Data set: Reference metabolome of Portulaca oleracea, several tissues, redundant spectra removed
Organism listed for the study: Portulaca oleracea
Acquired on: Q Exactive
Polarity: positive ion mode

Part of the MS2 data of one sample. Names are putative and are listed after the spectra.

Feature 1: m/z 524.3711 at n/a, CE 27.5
524.3696 2 C26H55NO7P+ (precursor)
184.0733 100 C5H15NO4P+
125.0000 20 C2H6O4P+
104.1075 3
98.9847 3
86.0970 31 C5H12N+
71.0737 3
60.0816 7 C3H10N+
Feature 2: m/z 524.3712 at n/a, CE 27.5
524.3709 29 C26H55NO7P+ (precursor)
506.3607 9 C26H53NO6P+ (loss of H2O)
341.3045 2
258.1105 1
184.0733 95 C5H15NO4P+
125.0000 29 C2H6O4P+
104.1074 100 C5H14NO+
98.9846 4
95.0858 1
86.0970 50 C5H12N+
85.1018 1
71.0863 2
71.0737 7
60.0816 17 C3H10N+
58.0657 1
57.0707 3
56.0502 1
Feature 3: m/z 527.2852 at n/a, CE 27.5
527.2844 20 C27H43O10+ (precursor)
365.2308 29
291.1951 100 C18H27O3+
273.1846 21 C18H25O2+
223.1328 22 C13H19O3+
189.1126 15 C9H17O4+
127.0392 12 C6H7O3+
125.0964 14 C8H13O+
119.0858 12 C9H11+
107.0857 18 C8H11+
105.0702 14 C8H9+
97.1016 16 C7H13+
97.0289 28 C5H5O2+
95.0859 16 C7H11+
95.0499 14 C6H7O+
93.0704 19 C7H9+
91.0547 21 C7H7+
85.0290 24 C4H5O2+
83.0862 11 C6H11+
81.0705 29 C6H9+
81.0341 26 C5H5O+
79.0549 30 C6H7+
69.0707 28 C5H9+
69.0343 29 C4H5O+
67.0550 27 C5H7+
61.0293 16 C2H5O2+
57.0343 14 C3H5O+
55.0551 25 C4H7+
Feature 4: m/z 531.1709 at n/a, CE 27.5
369.1174 2
351.1078 2
208.0681 1
207.0652 100 C11H11O4+
179.0703 2
175.0391 42 C10H7O3+
164.0470 1
157.0395 2
147.0441 24 C9H7O2+
143.1180 1
132.0206 1
129.1025 2
127.0390 2
120.0810 2
119.0494 27 C8H7O+
110.0716 1
97.0289 1
91.0548 18 C7H7+
86.0971 7
85.0290 3
84.0813 2
84.0451 2
74.0609 1
72.0815 3
70.0659 5
69.0343 3
65.0393 1
Feature 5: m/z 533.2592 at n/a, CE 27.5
533.2592 23 C25H41O12+ (precursor)
371.2067 8 C19H31O7+
209.1536 14 C13H21O2+
193.1587 11 C13H21O+
191.1431 78 C13H19O+
165.1275 20 C11H17O+
163.0603 6 C6H11O5+
145.0496 40 C6H9O4+
135.0806 29 C9H11O+
133.1016 5 C10H13+
127.0392 27 C6H7O3+
123.0807 19 C8H11O+
109.0652 5 C7H9O+
109.0288 10 C6H5O2+
107.0858 5 C8H11+
99.0447 6 C5H7O2+
97.0289 36 C5H5O2+
95.0861 5 C7H11+
95.0496 7 C6H7O+
91.0396 5 C3H7O3+
87.0447 5 C4H7O2+
85.0291 100 C4H5O2+
81.0342 14 C5H5O+
70.0659 6
69.0707 8 C5H9+
69.0343 29 C4H5O+
61.0293 10 C2H5O2+
57.0344 6 C3H5O+
Feature 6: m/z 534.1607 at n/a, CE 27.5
372.1080 3
186.0549 1
177.0547 100 C10H9O3+
149.0598 6 C9H9O2+
145.0285 48 C9H5O2+
135.0442 1
134.0363 1
117.0338 18 C8H5O+
97.0288 1
89.0391 6 C7H5+
85.0290 4 C4H5O2+
69.0343 2
Feature 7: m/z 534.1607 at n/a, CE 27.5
372.1072 3
186.0550 1
177.0546 100 C10H9O3+
149.0597 6 C9H9O2+
145.0284 43 C9H5O2+
135.0442 1
134.0362 1
117.0337 17 C8H5O+
97.0289 1
89.0391 6 C7H5+
85.0290 4
69.0343 2
Feature 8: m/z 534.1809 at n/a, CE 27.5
372.1036 2
202.0495 1
193.0704 2
177.0546 47 C10H9O3+
163.0389 100 C9H7O3+
149.0596 3
145.0284 30 C9H5O2+
135.0440 12 C8H7O2+
117.0337 12 C8H5O+
107.0494 1
97.0287 1
89.0391 6 C7H5+
86.0970 3
85.0290 3
84.0815 2
84.0450 1
72.0815 2
70.0658 2
69.0341 1
Feature 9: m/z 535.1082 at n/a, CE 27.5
535.1084 1 C24H23O14+ (precursor)
449.1074 1
288.0578 1
287.0548 100 C15H11O6+
258.0521 1
241.0493 1
213.0547 2
183.0290 1
165.0184 2
153.0182 5 C7H5O4+
137.0234 1
127.0390 1
121.0286 4
Feature 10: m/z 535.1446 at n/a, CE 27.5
287.0912 53 C16H15O5+
185.0446 5 C8H9O5+
170.0209 2
167.0339 100 C8H7O4+
152.0102 1
147.0440 12 C9H7O2+
119.0494 3
91.0547 1
68.9978 1
Feature 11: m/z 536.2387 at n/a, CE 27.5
536.2411 5 C29H34N3O7+ (precursor)
504.2129 100 C28H30N3O6+ (loss of CH4O)
476.2190 8 C27H30N3O5+ (loss of C2H4O2)
472.1871 12 C27H26N3O5+ (loss of C2H8O2)
367.1286 45 C20H19N2O5+
355.1288 11 C19H19N2O5+
339.1339 62 C19H19N2O4+
335.1024 10 C19H15N2O4+
327.1339 8 C18H19N2O4+
326.1264 5
311.1023 5 C17H15N2O4+
295.1069 4
294.0999 5
293.1283 5 C18H17N2O2+
289.0966 6 C18H13N2O2+
283.1078 7 C16H15N2O3+
279.1125 11 C17H15N2O2+
279.0768 4
278.1047 4
267.1127 5 C16H15N2O2+
265.0973 9 C16H13N2O2+
253.0967 5 C15H13N2O2+
251.1178 6 C16H15N2O+
249.1023 7 C16H13N2O+
237.1021 7 C15H13N2O+
150.0914 21 C9H12NO+
122.0965 5 C8H12N+
107.0733 4
Feature 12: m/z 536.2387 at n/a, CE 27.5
504.2126 100 C28H30N3O6+ (loss of CH4O)
476.2183 9 C27H30N3O5+ (loss of C2H4O2)
472.1857 12
390.2992 5
367.1288 45 C20H19N2O5+
355.1285 11 C19H19N2O5+
344.1838 6
339.1337 59 C19H19N2O4+
335.1025 10 C19H15N2O4+
327.1332 9
326.1251 5
311.1027 5 C17H15N2O4+
299.0625 5
294.1002 5
293.1291 5 C18H17N2O2+
289.0970 6 C18H13N2O2+
283.1073 6 C16H15N2O3+
279.1136 10 C17H15N2O2+
278.1049 5
265.0972 10 C16H13N2O2+
263.1168 4
253.0968 6 C15H13N2O2+
251.1176 6 C16H15N2O+
249.1026 7 C16H13N2O+
237.1016 7 C15H13N2O+
150.0912 23 C9H12NO+
142.1225 6 C8H16NO+
122.0965 7 C8H12N+
Feature 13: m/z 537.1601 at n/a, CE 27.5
290.1104 1
289.1069 51 C16H17O5+
271.0963 1
231.0477 1
183.0653 32 C9H11O4+
165.0547 10 C9H9O3+
159.0291 1
149.0598 8 C9H9O2+
145.0495 2
141.0546 9 C7H9O3+
137.0597 4
131.0494 2
127.0391 5 C6H7O3+
109.0287 3
107.0495 100 C7H7O+
105.0187 2
99.0446 1
97.0290 2
95.0494 1
87.0083 2
85.0290 7 C4H5O2+
81.0342 3
79.0549 1
69.0343 3
55.0186 1
53.0394 1
Feature 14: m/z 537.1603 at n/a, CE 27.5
289.1068 84 C16H17O5+
271.0959 21 C16H15O4+
239.0699 9 C15H11O3+
231.0491 10
211.0749 6 C14H11O2+
193.0496 9 C10H9O4+
183.0806 7 C13H11O+
181.0496 9 C9H9O4+
159.0288 13 C6H7O5+
157.0496 33 C7H9O4+
155.0338 13 C7H7O4+
145.0496 10 C6H9O4+
133.0650 21 C9H9O+
127.0392 42 C6H7O3+
125.0231 9 C6H5O3+
109.0287 27 C6H5O2+
105.0703 100 C8H9+
105.0188 11 C3H5O4+
99.0445 9 C5H7O2+
97.0290 17 C5H5O2+
91.0547 50 C7H7+
87.0083 17 C3H3O3+
85.0290 43 C4H5O2+
81.0342 25 C5H5O+
69.0343 28 C4H5O+
68.9979 7 C3HO2+
55.0186 6 C3H3O+
53.0394 6 C4H5+
Feature 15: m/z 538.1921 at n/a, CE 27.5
376.1392 51 C19H22NO7+
358.1284 100 C19H20NO6+
341.1018 52 C19H17O6+
340.1181 18 C19H18NO5+
332.1494 13 C18H22NO5+
326.0786 8
323.0913 30
315.1228 12 C18H19O5+
313.1065 12 C18H17O5+
309.0728 8
308.0645 12
281.0808 15 C17H13O4+
280.0709 6
266.0569 5
265.0502 5 C16H9O4+
263.0702 21 C17H11O3+
262.0624 25 C17H10O3+•
253.0857 6 C16H13O3+
252.0778 5
251.0706 5 C16H11O3+
235.0754 20 C16H11O2+
234.0680 7
221.0598 5 C15H9O2+
207.0807 9 C15H11O+
167.0705 15 C9H11O3+
164.0706 24 C9H10NO2+
161.0597 14 C10H9O2+
143.0491 12 C10H7O+
Feature 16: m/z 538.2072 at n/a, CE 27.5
520.1977 8 C29H30NO8+ (loss of H2O)
396.1447 8 C22H22NO6+
355.1173 11 C20H19O6+
325.1073 6 C19H17O5+
300.1232 6 C17H18NO4+
290.1030 7 C15H16NO5+
237.0912 6 C16H13O2+
218.0813 18 C12H12NO3+
201.0545 25 C12H9O3+
177.0547 100 C10H9O3+
175.0754 19 C11H11O2+
167.0704 29 C9H11O3+
166.0865 6 C9H12NO2+
160.0519 7
149.0598 12 C9H9O2+
147.0441 7 C9H7O2+
145.0284 66 C9H5O2+
137.0597 28 C8H9O2+
136.0756 6 C8H10NO+
119.0494 9 C8H7O+
117.0338 30 C8H5O+
115.0547 6 C9H7+
107.0495 25 C7H7O+
91.0548 9 C7H7+
89.0391 10 C7H5+
86.0970 6 C5H12N+
81.0341 17 C5H5O+
70.0659 7 C4H8N+
Feature 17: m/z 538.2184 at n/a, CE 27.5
506.1921 54 C27H28N3O7+ (loss of CH4O)
488.1809 12 C27H26N3O6+ (loss of CH6O2)
478.1976 17 C26H28N3O6+ (loss of C2H4O2)
385.1394 15 C20H21N2O6+
373.1391 25 C19H21N2O6+
353.1129 33 C19H17N2O5+
341.1132 33 C18H17N2O5+
325.1180 22 C18H17N2O4+
313.1179 10 C17H17N2O4+
293.0919 33 C17H13N2O3+
283.1075 9 C16H15N2O3+
281.0921 11 C16H13N2O3+
265.0971 33 C16H13N2O2+
253.0969 17 C15H13N2O2+
237.1021 19 C15H13N2O+
204.0655 12 C11H10NO3+
190.0499 12 C10H8NO3+
172.0393 27 C10H6NO2+
166.0863 100 C9H12NO2+
148.0756 10 C9H10NO+
138.0913 49 C8H12NO+
136.0758 11 C8H10NO+
120.0810 28 C8H10N+
110.0967 42 C7H12N+
108.0811 20 C7H10N+
96.0813 21 C6H10N+
94.0656 13 C6H8N+
93.0703 10 C7H9+
Feature 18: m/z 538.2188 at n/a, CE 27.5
506.1923 62 C27H28N3O7+ (loss of CH4O)
488.1826 16 C27H26N3O6+ (loss of CH6O2)
478.1989 9
465.1893 11 C25H27N3O6+•
353.1131 26 C19H17N2O5+
341.1126 31 C18H17N2O5+
335.1021 10 C19H15N2O4+
325.1184 22 C18H17N2O4+
293.0921 24 C17H13N2O3+
279.1132 10 C17H15N2O2+
265.0975 22 C16H13N2O2+
251.1175 9 C16H15N2O+
237.1024 16 C15H13N2O+
204.0657 14 C11H10NO3+
190.0499 17 C10H8NO3+
177.0548 10 C10H9O3+
172.0394 38 C10H6NO2+
167.0703 11 C9H11O3+
166.0864 100 C9H12NO2+
138.0913 48 C8H12NO+
137.0599 11 C8H9O2+
136.0757 12 C8H10NO+
124.0758 9 C7H10NO+
120.0810 25 C8H10N+
110.0967 30 C7H12N+
108.0812 16 C7H10N+
96.0813 22 C6H10N+
94.0656 10 C6H8N+
Feature 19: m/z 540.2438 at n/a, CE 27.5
227.1279 5 C12H19O4+
209.1175 2
153.0740 1
152.0706 100 C8H10NO2+
135.0441 27 C8H7O2+
134.0602 7
129.1023 1
109.0287 3
107.0495 31 C7H7O+
106.0655 7
95.0495 1
86.0969 1
85.0655 1
84.0813 1
84.0450 1
79.0549 3
72.0815 1
70.0658 3
Feature 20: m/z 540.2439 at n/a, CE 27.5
227.1275 6 C12H19O4+
209.1170 3
191.1063 1
152.0705 100 C8H10NO2+
136.0756 1
135.0441 24 C8H7O2+
134.0601 7
131.0855 1
129.1023 1
110.0716 1
109.0288 3
107.0495 31 C7H7O+
106.0655 5
95.0495 1
86.0970 1
85.0655 1
84.0813 1
79.0549 4
70.0658 2

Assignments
1 (524.3711): Level 3: LPC 18:0 | C26H54NO7P | [M+H]+. Branching and the place of the chain on the backbone are not determined.
2 (524.3712): Lipid: LPC 18:0 (C26H54NO7P, [M+H]+).
3 (527.2852): Ion formula C27H43O10+; adduct and structure open.
4 (531.1709): Ion formula C23H31O14+; adduct and structure open. Class: Cinnamic acids and derivatives.
5 (533.2592): Ion formula C25H41O12+; adduct and structure open.
6 (534.1607): Ion formula C25H28NO12+; adduct and structure open. Class: Organooxygen compounds.
7 (534.1607): Ion formula C25H28NO12+; adduct and structure open. Class: Organooxygen compounds.
8 (534.1809): Ion C22H32NO14+, likely [M+NH4]+ of C22H28O14; structure open. Estimated probability 0.96.
Chance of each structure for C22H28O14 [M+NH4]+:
  O=C(C=Cc1ccc(OC2OC(CO)C(O)C(O)C2O)c(O)c1)OC1CC(O)(C(=O)O)CC(O)C1O (6%)
  4-O-(4-O-glucopyranosylcaffeoyl)quinic acid, O=C(C=Cc1ccc(OC2OC(CO)C(O)C(O)C2O)c(O)c1)OC1C(O)CC(O)(C(=O)O)CC1O (5%)
  O=C(C=Cc1ccc(O)c(O)c1)OC1CC(O)(C(=O)O)CC(O)C1OC1OC(CO)C(O)C(O)C1O (in silico) (3%)
  something else (86%)
9 (535.1082): Ion formula C24H23O14+; adduct and structure open.
10 (535.1446): Ion formula C25H27O13+; adduct and structure open. Class: Flavonoids. Estimated probability 1.00.
11 (536.2387): Ion C29H34N3O7+, likely [M+H]+ of C29H33N3O7; structure open. Class: Tetrapyrroles and derivatives.
12 (536.2387): Ion C29H34N3O7+, likely [M+H]+ of C29H33N3O7; structure open. Class: Tetrapyrroles and derivatives. Estimated probability 0.96.
13 (537.1601): Ion formula C25H29O13+; adduct and structure open. Estimated probability 1.00.
14 (537.1603): Ion formula C25H29O13+; adduct and structure open.
15 (538.1921): Ion C25H32NO12+, likely [M+H]+ of C25H31NO12; structure open.
16 (538.2072): Best ion formula, uncertain: C29H32NO9+.
17 (538.2184): Ion C28H32N3O8+, likely [M+H]+ of C28H31N3O8; structure open.
18 (538.2188): Ion C28H32N3O8+, likely [M+H]+ of C28H31N3O8; structure open.
19 (540.2438): The ion is best explained as C26H38NO11+.
20 (540.2439): Level 4: C26H38NO11+.
